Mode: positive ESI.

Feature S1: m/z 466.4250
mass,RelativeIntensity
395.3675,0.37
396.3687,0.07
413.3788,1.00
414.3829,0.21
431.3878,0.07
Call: Best ion formula, uncertain: C29H56NO3+. Retention 751 s.
Peaks: 431.3878 = C29H51O2+ (loss of H2O + NH3); 413.3788 = C29H49O+ (loss of 2 H2O + NH3); 395.3675 = C29H47+ (loss of H9NO3)

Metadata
Source given for the study: eudicotyledons
MS platform: Maxis II q-TOF
Preparation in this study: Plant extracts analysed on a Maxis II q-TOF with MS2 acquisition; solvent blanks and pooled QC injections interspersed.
Dataset: Various plant parts
Tags: Euphorbia, LC-MS
